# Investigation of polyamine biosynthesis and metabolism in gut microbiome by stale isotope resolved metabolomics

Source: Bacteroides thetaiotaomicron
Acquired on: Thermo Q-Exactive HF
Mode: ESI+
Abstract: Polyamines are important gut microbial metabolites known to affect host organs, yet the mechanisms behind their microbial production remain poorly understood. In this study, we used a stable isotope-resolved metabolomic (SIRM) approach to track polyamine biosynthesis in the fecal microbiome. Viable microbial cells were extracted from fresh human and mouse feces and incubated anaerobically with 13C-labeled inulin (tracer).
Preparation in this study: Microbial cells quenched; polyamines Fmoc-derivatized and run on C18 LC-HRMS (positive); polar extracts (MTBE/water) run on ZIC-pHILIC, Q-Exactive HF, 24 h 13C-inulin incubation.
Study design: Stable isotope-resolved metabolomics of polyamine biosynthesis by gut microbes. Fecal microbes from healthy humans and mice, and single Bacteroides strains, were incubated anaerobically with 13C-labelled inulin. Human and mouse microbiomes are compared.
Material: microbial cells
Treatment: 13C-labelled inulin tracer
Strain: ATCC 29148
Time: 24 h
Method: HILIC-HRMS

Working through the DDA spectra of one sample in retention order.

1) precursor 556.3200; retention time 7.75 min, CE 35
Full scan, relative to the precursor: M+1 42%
x 70.0658; ab 56; annotation C4H8N+ | x 72.0815; ab 45; annotation C4H10N+ |
x 86.0606; ab 10; annotation C4H8NO+ | x 101.0715; ab 8; annotation C4H9N2O+ |
x 112.0872; ab 8; annotation C5H10N3+ | x 115.0868; ab 9; annotation C5H11N2O+ |
x 127.0754; ab 9; annotation C7H11O2+ | x 127.0868; ab 25; annotation C6H11N2O+ |
x 140.0818; ab 13; annotation C6H10N3O+ | x 152.0818; ab 12; annotation C7H10N3O+ |
x 155.0816; ab 17; annotation C7H11N2O2+ | x 158.0927; ab 13; annotation C6H12N3O2+ |
x 175.1190; ab 11; annotation C6H15N4O2+ | x 212.1394; ab 10; annotation C10H18N3O2+ |
x 215.1140; ab 14; annotation C8H15N4O3+ | x 255.1452; ab 40 |
x 312.1664; ab 45 | x 556.3200; ab 100; annotation C23H42N9O7+ (precursor)
Annotation: C23H42N9O7+; most likely C23H41N9O7 as [M+H]+. No structure assigned. Class: Polypeptides.

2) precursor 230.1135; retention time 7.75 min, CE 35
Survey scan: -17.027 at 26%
x 70.0658; ab 100; annotation C4H8N+ | x 71.0692; ab 4 |
x 72.0814; ab 10; annotation C4H10N+ | x 84.0450; ab 5; annotation C4H6NO+ |
x 114.0553; ab 12; annotation C5H8NO2+ | x 115.0869; ab 6; annotation C5H11N2O+ |
x 116.0708; ab 10; annotation C5H10NO2+ | x 118.0866; ab 5; annotation C5H12NO2+ |
x 125.0349; ab 7; annotation C5H5N2O2+ | x 133.0610; ab 7; annotation C4H9N2O3+ |
x 155.0452; ab 6; annotation C6H7N2O3+ | x 159.1127; ab 5; annotation C7H15N2O2+ |
x 175.1190; ab 5 | x 183.1129; ab 8 |
x 195.0401; ab 55 | x 213.0507; ab 16 |
x 213.0873; ab 10; annotation C9H13N2O4+ | x 230.1133; ab 32; annotation C9H16N3O4+ (precursor)
Annotation: C9H16N3O4+; most likely C9H15N3O4 as [M+H]+. No structure assigned.
Ranked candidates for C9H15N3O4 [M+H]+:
prolylasparagine, NC(=O)CC(NC(=O)C1CCCN1)C(=O)O, p=0.16
none of these, p=0.84

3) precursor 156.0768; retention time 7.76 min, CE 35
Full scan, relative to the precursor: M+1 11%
x 83.0609; ab 3 | x 95.0609; ab 5; annotation C5H7N2+ |
x 110.0716; ab 100; annotation C5H8N3+ | x 111.0750; ab 3 |
x 156.0768; ab 30; annotation C6H10N3O2+ (precursor)
Annotation: The ion is C6H10N3O2+. Class: Carboxylic acids and derivatives. May be an in-source fragment.

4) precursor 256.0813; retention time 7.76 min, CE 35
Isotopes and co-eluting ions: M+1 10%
x 57.0343; ab 2 | x 70.0658; ab 7; annotation C4H8N+ |
x 84.0814; ab 3 | x 85.0290; ab 3 |
x 87.0446; ab 2 | x 97.0289; ab 3 |
x 110.0716; ab 9 | x 115.0392; ab 2 |
x 124.0395; ab 100; annotation C6H6NO2+ | x 133.0496; ab 4 |
x 156.0768; ab 8 | x 167.0930; ab 2 |
x 193.1336; ab 3 | x 196.0717; ab 4 |
x 210.0867; ab 4 | x 210.1127; ab 6 |
x 213.0981; ab 3 | x 239.1395; ab 2
Annotation: The ion is C11H14NO6+.
Ranked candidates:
ribosylnicotinic acid, O=C([O-])c1ccc[n+](C2OC(CO)C(O)C2O)c1 as [M]+, p=0.30
O=C([O-])c1ccc[n+](C2OCC(O)C(O)C2O)c1 as [M+H]+, p=0.04
none of these, p=0.66

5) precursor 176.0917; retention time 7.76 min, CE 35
x 70.0658; ab 74; annotation C4H8N+ | x 71.0691; ab 5 |
x 87.0447; ab 2 | x 112.0760; ab 100; annotation C6H10NO+ |
x 113.0794; ab 9 | x 115.0870; ab 2 |
x 116.0709; ab 18; annotation C5H10NO2+ | x 129.1024; ab 5 |
x 176.0918; ab 2; annotation C7H14NO4+ (precursor)
Annotation: C7H14NO4+; most likely C7H13NO4 as [M+H]+. No structure assigned. Class: Carboxylic acids and derivatives.
